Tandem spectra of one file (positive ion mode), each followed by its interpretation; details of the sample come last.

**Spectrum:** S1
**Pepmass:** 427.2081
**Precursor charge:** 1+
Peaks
	120.0808,37
	134.0964,4 [C9H12N+]
	144.0808,6 [C10H10N+]
	160.0970,3
	162.0914,100 [C10H12NO+]
	163.0946,6
	196.0968,3
	215.1392,3
	219.1493,4
	261.1599,12 [C15H21N2O2+]
	265.1547,31 [C14H21N2O3+]
	266.1582,3
	289.1548,5 [C16H21N2O3+]
	307.1653,70 [C16H23N2O4+]
	308.1687,8
	343.1654,26 [C19H23N2O4+]
	344.1688,4
	391.1864,3
-> C20H31N2O8+; most likely C20H30N2O8 as [M+H]+. No structure assigned. Likely class: Carboxylic acids and derivatives. (p = 0.99). Retention time: 3.0 min.

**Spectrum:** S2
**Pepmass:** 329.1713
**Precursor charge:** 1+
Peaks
	115.0391,5 [C5H7O3+]
	120.0809,9
	136.0758,17
	138.0914,4 [C8H12NO+]
	154.0500,5 [C7H8NO3+]
	166.0865,6 [C9H12NO2+]
	169.1337,30 [C9H17N2O+]
	170.1370,4
	183.1494,9 [C10H19N2O+]
	184.0970,87 [C9H14NO3+]
	185.1003,5
	197.1286,15 [C10H17N2O2+]
	212.0919,100 [C10H14NO4+]
	213.0954,6
	215.1393,6 [C10H19N2O3+]
	231.1706,4 [C11H23N2O3+]
	311.1604,71 [C15H23N2O5+]
	312.1638,7
-> C15H25N2O6+; most likely C15H24N2O6 as [M+H]+. No structure assigned. Likely class: Carboxylic acids and derivatives. (p = 0.99). Retention time: 2.5 min.
Possible structures for C15H24N2O6 [M+H]+ (probability): CC(C)C(NC(=O)C1CCCN1C(=O)CCCC(=O)O)C(=O)O (in silico) 21% | none of these 79%

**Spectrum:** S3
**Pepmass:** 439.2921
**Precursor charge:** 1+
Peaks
	116.0707,3
	126.0550,5 [C6H8NO2+]
	183.1493,48 [C10H19N2O+]
	184.1527,3
	211.1443,40 [C11H19N2O2+]
	212.1477,3
	229.1549,100 [C11H21N2O3+]
	230.1585,7
	326.1214,26
	326.2076,70 [C16H28N3O4+]
	327.1248,3
	327.2111,7
	439.2898,5 [C22H39N4O5+ (precursor)]
-> C22H39N4O5+; most likely C22H38N4O5 as [M+H]+. No structure assigned. Likely class: Polypeptides. (p = 0.99). Retention time: 3.0 min.
Possible structures for C22H38N4O5 [M+H]+ (probability): CC(C)CC(N)C(=O)N1CCCC1C(=O)N1CCCC1C(=O)NC(CC(C)C)C(=O)O 9% | CCC(C)C(N)C(=O)N1CCCC1C(=O)N1CCCC1C(=O)NC(CC(C)C)C(=O)O (in silico) 7% | CCC(C)C(NC(=O)C1CCCN1C(=O)C1CCCN1C(=O)C(N)CC(C)C)C(=O)O (in silico) 4% | CCC(C)C(N)C(=O)N1CCCC1C(=O)N1CCCC1C(=O)NC(C(=O)O)C(C)CC (in silico) 4% | none of these 76%

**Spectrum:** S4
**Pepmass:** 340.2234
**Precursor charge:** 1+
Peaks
	110.0715,7 [C5H8N3+]
	120.0809,8
	129.1023,9
	132.1021,19 [C6H14NO2+]
	153.1389,89 [C9H17N2+]
	167.1545,30 [C10H19N2+]
	168.1578,34
	181.0974,20 [C9H13N2O2+]
	181.1338,80 [C10H17N2O+]
	195.1494,23 [C11H19N2O+]
	196.1529,28
	209.0925,17 [C10H13N2O3+]
	209.1287,100 [C11H17N2O2+]
	223.1445,16 [C12H19N2O2+]
	224.1480,32
	243.1707,23 [C12H23N2O3+]
	317.1292,9
	340.2237,23 [C17H30N3O4+ (precursor)]
-> C17H30N3O4+; most likely C17H29N3O4 as [M+H]+. No structure assigned. (p = 0.98). Retention time: 2.5 min.

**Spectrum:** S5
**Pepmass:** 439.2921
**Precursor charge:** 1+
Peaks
	126.0550,7 [C6H8NO2+]
	183.1493,55 [C10H19N2O+]
	184.1527,3
	195.1129,3
	211.1443,51 [C11H19N2O2+]
	212.1478,3
	229.1549,45 [C11H21N2O3+]
	230.1585,3
	326.2077,100 [C16H28N3O4+]
	327.2111,10
	439.2918,6 [C22H39N4O5+ (precursor)]
-> C22H39N4O5+; most likely C22H38N4O5 as [M+H]+. No structure assigned. Likely class: Polypeptides. (p = 1.00). Retention time: 2.8 min.
Possible structures for C22H38N4O5 [M+H]+ (probability): CC(C)CC(N)C(=O)N1CCCC1C(=O)N1CCCC1C(=O)NC(CC(C)C)C(=O)O 9% | CCC(C)C(N)C(=O)N1CCCC1C(=O)N1CCCC1C(=O)NC(CC(C)C)C(=O)O (in silico) 7% | CCC(C)C(NC(=O)C1CCCN1C(=O)C1CCCN1C(=O)C(N)CC(C)C)C(=O)O (in silico) 4% | CCC(C)C(N)C(=O)N1CCCC1C(=O)N1CCCC1C(=O)NC(C(=O)O)C(C)CC (in silico) 4% | none of these 76%

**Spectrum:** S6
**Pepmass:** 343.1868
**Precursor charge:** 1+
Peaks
	115.0390,5 [C5H7O3+]
	132.1019,2
	138.0913,4 [C8H12NO+]
	158.0966,15 [C11H12N+]
	166.0864,4 [C9H12NO2+]
	170.0965,2
	183.1493,11 [C10H19N2O+]
	184.0969,87 [C9H14NO3+]
	185.1002,4
	185.1076,2
	185.1649,3
	199.1806,6 [C11H23N2O+]
	211.1442,5 [C11H19N2O2+]
	212.0918,100 [C10H14NO4+]
	213.0952,5
	229.1548,8 [C11H21N2O3+]
	325.1760,68 [C16H25N2O5+]
	326.1794,6
-> C16H27N2O6+; most likely C16H26N2O6 as [M+H]+. No structure assigned. (p = 0.99). Retention time: 3.2 min.
Possible structures for C16H26N2O6 [M+H]+ (probability): CCC(C)C(NC(=O)C1CCCN1C(=O)CCCC(=O)O)C(=O)O (in silico) 7% | CC(C)CC(NC(=O)C1CCCN1C(=O)CCCC(=O)O)C(=O)O (in silico) 5% | none of these 88%

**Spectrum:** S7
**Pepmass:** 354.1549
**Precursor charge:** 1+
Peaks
	103.0391,9 [C4H7O3+]
	115.0391,9 [C5H7O3+]
	120.0809,100
	136.1122,6 [C9H14N+]
	189.0759,16 [C8H13O5+]
	192.1021,5 [C11H14NO2+]
	195.1493,6
	197.1286,5
	216.1022,79 [C13H14NO2+]
	217.1058,5
	222.1128,10 [C12H16NO3+]
	234.1127,12 [C13H16NO3+]
	244.0971,33 [C14H14NO3+]
	262.1077,14 [C14H16NO4+]
	293.1862,5
	310.2127,13
	336.1444,50 [C17H22NO6+]
	337.1481,5
-> C17H24NO7+; most likely C17H23NO7 as [M+H]+. No structure assigned. Likely class: Carboxylic acids and derivatives. (p = 0.99). Retention time: 3.2 min.

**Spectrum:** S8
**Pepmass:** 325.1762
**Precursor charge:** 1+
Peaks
	120.0809,5
	129.1024,2
	130.0653,7 [C9H8N+]
	138.0915,28 [C8H12NO+]
	166.0865,25 [C9H12NO2+]
	182.1179,2 [C10H16NO2+]
	183.1494,2 [C10H19N2O+]
	184.0970,21 [C9H14NO3+]
	194.0814,7 [C10H12NO3+]
	209.1284,2 [C11H17N2O2+]
	212.0920,33 [C10H14NO4+]
	213.0956,2
	216.1023,3 [C13H14NO2+]
	229.1549,9 [C11H21N2O3+]
	262.1081,2 [C14H16NO4+]
	279.1707,7 [C15H23N2O3+]
	284.1397,5
	325.1762,100 [C16H25N2O5+ (precursor)]
-> Best ion formula, uncertain: C16H25N2O5+. (p = 0.76). Retention time: 3.0 min.

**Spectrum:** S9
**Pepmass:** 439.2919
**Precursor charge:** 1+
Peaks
	120.0809,8
	126.0550,7 [C6H8NO2+]
	136.0758,23
	165.0548,24 [C9H9O3+]
	182.0813,38 [C9H12NO3+]
	183.1493,61 [C10H19N2O+]
	184.1528,3
	211.1443,57 [C11H19N2O2+]
	212.0919,3
	212.1481,3
	229.1549,92 [C11H21N2O3+]
	230.1587,5
	231.1130,17 [C13H15N2O2+]
	325.1760,3
	326.1215,10
	326.2077,100 [C16H28N3O4+]
	327.2111,10
	439.2911,7 [C22H39N4O5+ (precursor)]
-> C22H39N4O5+; most likely C22H38N4O5 as [M+H]+. No structure assigned. Likely class: Polypeptides. (p = 0.96). Retention time: 3.1 min.
Possible structures for C22H38N4O5 [M+H]+ (probability): CC(C)CC(N)C(=O)N1CCCC1C(=O)N1CCCC1C(=O)NC(CC(C)C)C(=O)O 9% | CCC(C)C(N)C(=O)N1CCCC1C(=O)N1CCCC1C(=O)NC(CC(C)C)C(=O)O (in silico) 7% | CCC(C)C(NC(=O)C1CCCN1C(=O)C1CCCN1C(=O)C(N)CC(C)C)C(=O)O (in silico) 4% | CCC(C)C(N)C(=O)N1CCCC1C(=O)N1CCCC1C(=O)NC(C(=O)O)C(C)CC (in silico) 4% | none of these 76%

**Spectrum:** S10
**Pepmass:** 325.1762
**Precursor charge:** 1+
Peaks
	138.0915,4 [C8H12NO+]
	166.0865,74 [C9H12NO2+]
	167.0898,4
	181.1337,5 [C10H17N2O+]
	184.0970,4 [C9H14NO3+]
	194.0813,3 [C10H12NO3+]
	210.1366,2
	212.0919,6 [C10H14NO4+]
	227.1393,3
	279.1707,15 [C15H23N2O3+]
	325.1762,100 [C16H25N2O5+ (precursor)]
-> Best ion formula, uncertain: C16H25N2O5+. (p = 0.71). Retention time: 3.2 min.

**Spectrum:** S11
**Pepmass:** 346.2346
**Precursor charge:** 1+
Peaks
	120.0809,8
	128.1071,14 [C7H14NO+]
	129.1023,7
	132.1020,12 [C6H14NO2+]
	142.1228,30 [C8H16NO+]
	152.1072,6 [C9H14NO+]
	153.1024,9 [C8H13N2O+]
	169.1337,6 [C9H17N2O+]
	185.1649,10 [C10H21N2O+]
	186.1684,13
	187.1443,100 [C9H19N2O2+]
	188.1477,6
	197.1286,11 [C10H17N2O2+]
	199.1806,10 [C11H23N2O+]
	215.1393,66 [C10H19N2O3+]
	233.1499,71 [C10H21N2O4+]
	243.1342,6 [C11H19N2O4+]
	287.1969,10 [C14H27N2O4+]
-> C16H32N3O5+; most likely C16H31N3O5 as [M+H]+. No structure assigned. (p = 0.99). Retention time: 2.6 min.

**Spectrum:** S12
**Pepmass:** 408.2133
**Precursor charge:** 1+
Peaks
	102.0550,8 [C4H8NO2+]
	110.0714,13 [C5H8N3+]
	120.0809,51
	129.1023,17
	166.0865,19 [C9H12NO2+]
	182.0814,9 [C9H12NO3+]
	199.1807,65 [C11H23N2O+]
	215.1394,100 [C10H19N2O3+]
	216.0772,7 [C11H10N3O2+]
	227.1757,13 [C12H23N2O2+]
	231.1133,10 [C13H15N2O2+]
	233.1651,13 [C14H21N2O+]
	234.1240,79 [C12H16N3O2+]
	243.1343,49 [C11H19N2O4+]
	249.1713,73
	277.1187,37 [C14H17N2O4+]
	277.1662,32
	295.1779,27 [C16H25NO4+•]
-> C20H30N3O6+; most likely C20H29N3O6 as [M+H]+. No structure assigned. (p = 0.98). Retention time: 2.8 min.

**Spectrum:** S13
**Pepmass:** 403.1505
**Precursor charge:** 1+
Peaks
	120.0809,11
	128.1073,3
	129.1023,3
	132.1021,3
	166.0865,76 [C9H12NO2+]
	167.0898,5
	168.1021,7 [C9H14NO2+]
	210.0763,100 [C10H12NO4+]
	211.0798,6
	214.1075,9 [C10H16NO4+]
	215.1191,4
	228.1234,4 [C11H18NO4+]
	261.1240,3
	271.1292,3
	313.1553,5 [C18H21N2O3+]
	357.1448,3
	359.1605,32 [C19H23N2O5+]
	360.1644,5
-> C20H23N2O7+; most likely C20H22N2O7 as [M+H]+. No structure assigned. Likely class: Carboxylic acids and derivatives. (p = 0.87). Retention time: 3.2 min.

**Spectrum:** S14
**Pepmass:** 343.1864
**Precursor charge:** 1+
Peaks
	115.0391,5 [C5H7O3+]
	116.0707,18 [C5H10NO2+]
	132.1020,5 [C6H14NO2+]
	138.0914,4
	166.0865,4
	183.1494,44 [C10H19N2O+]
	184.0607,5 [C8H10NO4+]
	184.0970,86 [C9H14NO3+]
	184.1527,8
	200.1283,5 [C10H18NO3+]
	211.1443,17 [C11H19N2O2+]
	212.0919,100 [C10H14NO4+]
	213.0954,5
	229.1549,5 [C11H21N2O3+]
	245.1862,9 [C12H25N2O3+]
	297.1446,4 [C14H21N2O5+]
	325.1761,56 [C16H25N2O5+]
	326.1796,5
-> C16H27N2O6+; most likely C16H26N2O6 as [M+H]+. No structure assigned. (p = 0.99). Retention time: 3.3 min.
Possible structures for C16H26N2O6 [M+H]+ (probability): CCC(C)C(NC(=O)C1CCCN1C(=O)CCCC(=O)O)C(=O)O (in silico) 7% | CC(C)CC(NC(=O)C1CCCN1C(=O)CCCC(=O)O)C(=O)O (in silico) 5% | none of these 88%

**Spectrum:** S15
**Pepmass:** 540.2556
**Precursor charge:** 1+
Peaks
	110.0715,7 [C5H8N3+]
	116.0708,47 [C5H10NO2+]
	120.0810,13
	129.1024,13
	136.0759,29
	178.0865,32 [C10H12NO2+]
	198.1127,7 [C10H16NO3+]
	229.1551,14 [C11H21N2O3+]
	235.1445,22 [C13H19N2O2+]
	262.1080,7 [C14H16NO4+]
	263.1394,24 [C14H19N2O3+]
	277.1551,100 [C15H21N2O3+]
	278.1588,9
	298.1287,8 [C14H20NO6+]
	305.1500,45 [C16H21N2O4+]
	313.1553,11 [C18H21N2O3+]
	341.1507,6
	361.1765,26 [C19H25N2O5+]
-> C25H38N3O10+; most likely C25H37N3O10 as [M+H]+. No structure assigned. (p = 0.93). Retention time: 2.5 min.

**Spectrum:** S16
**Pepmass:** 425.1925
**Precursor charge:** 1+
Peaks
	104.0529,6
	112.0758,78 [C6H10NO+]
	146.0636,18
	166.0865,15 [C9H12NO2+]
	196.0970,5 [C10H14NO3+]
	214.1076,4 [C10H16NO4+]
	232.1183,6 [C10H18NO5+]
	259.1449,7 [C15H19N2O2+]
	263.1396,38 [C14H19N2O3+]
	264.1430,4
	265.1549,14 [C14H21N2O3+]
	287.1397,6 [C16H19N2O3+]
	305.1504,100 [C16H21N2O4+]
	306.1536,10
	341.1521,8
	371.1616,4
	389.1712,68 [C20H25N2O6+]
	390.1746,9
-> C20H29N2O8+; most likely C20H28N2O8 as [M+H]+. No structure assigned. Likely class: Carboxylic acids and derivatives. (p = 0.99). Retention time: 2.7 min.

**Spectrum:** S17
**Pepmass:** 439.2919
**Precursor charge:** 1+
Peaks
	126.0550,7 [C6H8NO2+]
	183.1493,52 [C10H19N2O+]
	184.1527,3
	195.1129,2
	211.1442,50 [C11H19N2O2+]
	212.1478,3
	229.1549,44 [C11H21N2O3+]
	230.1584,3
	326.1216,3
	326.2076,100 [C16H28N3O4+]
	327.2110,10
	439.2915,6 [C22H39N4O5+ (precursor)]
-> C22H39N4O5+; most likely C22H38N4O5 as [M+H]+. No structure assigned. Likely class: Polypeptides. (p = 1.00). Retention time: 3.0 min.
Possible structures for C22H38N4O5 [M+H]+ (probability): CC(C)CC(N)C(=O)N1CCCC1C(=O)N1CCCC1C(=O)NC(CC(C)C)C(=O)O 9% | CCC(C)C(N)C(=O)N1CCCC1C(=O)N1CCCC1C(=O)NC(CC(C)C)C(=O)O (in silico) 7% | CCC(C)C(NC(=O)C1CCCN1C(=O)C1CCCN1C(=O)C(N)CC(C)C)C(=O)O (in silico) 4% | CCC(C)C(N)C(=O)N1CCCC1C(=O)N1CCCC1C(=O)NC(C(=O)O)C(C)CC (in silico) 4% | none of these 76%

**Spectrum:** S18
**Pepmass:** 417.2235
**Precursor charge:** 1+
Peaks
	115.0391,5 [C5H7O3+]
	116.0707,6 [C5H10NO2+]
	129.1023,3
	138.0914,5 [C8H12NO+]
	166.0865,5 [C9H12NO2+]
	171.0653,10 [C8H11O4+]
	184.0971,7 [C9H14NO3+]
	189.0759,55 [C8H13O5+]
	212.0919,15 [C10H14NO4+]
	229.1550,7 [C11H21N2O3+]
	240.1233,16 [C12H18NO4+]
	256.1548,3
	268.1183,9 [C13H18NO5+]
	286.1288,25 [C13H20NO6+]
	325.1761,100 [C16H25N2O5+]
	326.1796,10
	399.2130,35 [C19H31N2O7+]
	400.2163,4
-> C19H33N2O8+; most likely C19H32N2O8 as [M+H]+. No structure assigned. Likely class: Carboxylic acids and derivatives. (p = 1.00). Retention time: 2.9 min.

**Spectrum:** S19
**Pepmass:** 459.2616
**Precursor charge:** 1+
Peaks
	120.0810,4
	126.0551,6 [C6H8NO2+]
	129.1024,5
	136.0759,7
	158.0967,5 [C11H12N+]
	166.0865,3
	169.1338,69 [C9H17N2O+]
	170.1372,3
	195.1131,4
	197.1287,59 [C10H17N2O2+]
	198.1322,4
	212.0921,6 [C10H14NO4+]
	263.1394,53 [C14H19N2O3+]
	264.1430,4
	325.1763,7 [C16H25N2O5+]
	360.1923,100 [C19H26N3O4+]
	361.1956,12
	459.2603,6 [C24H35N4O5+ (precursor)]
-> C24H35N4O5+; most likely C24H34N4O5 as [M+H]+. No structure assigned. Likely class: Polypeptides. (p = 0.97). Retention time: 2.8 min.
Possible structures for C24H34N4O5 [M+H]+ (probability): CC(C)C(N)C(=O)N1CCCC1C(=O)N1CCCC1C(=O)NC(Cc1ccccc1)C(=O)O (in silico) 23% | none of these 77%

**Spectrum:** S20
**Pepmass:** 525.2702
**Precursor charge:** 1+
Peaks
	116.0707,3
	120.0809,6
	129.1023,3
	136.0758,11
	189.0759,9 [C8H13O5+]
	189.1235,5 [C8H17N2O3+]
	235.1444,11 [C13H19N2O2+]
	244.0970,2
	261.1601,5 [C15H21N2O2+]
	263.1393,100 [C14H19N2O3+]
	264.1429,9
	290.1389,9 [C16H20NO4+]
	291.1428,3
	311.1604,2
	336.1444,6 [C17H22NO6+]
-> Ion formula C28H37N4O6+; adduct and structure open. Likely class: Carboxylic acids and derivatives. (p = 1.00). Retention time: 3.3 min.

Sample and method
Acquired on: Q Exactive
Study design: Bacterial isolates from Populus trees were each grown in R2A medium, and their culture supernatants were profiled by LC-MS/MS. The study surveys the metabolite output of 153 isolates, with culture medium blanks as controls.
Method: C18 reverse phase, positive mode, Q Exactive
Extract: methanol-water (1:1)
Run type: medium control
Project: Populus trees 153 microbial isolates
Accession: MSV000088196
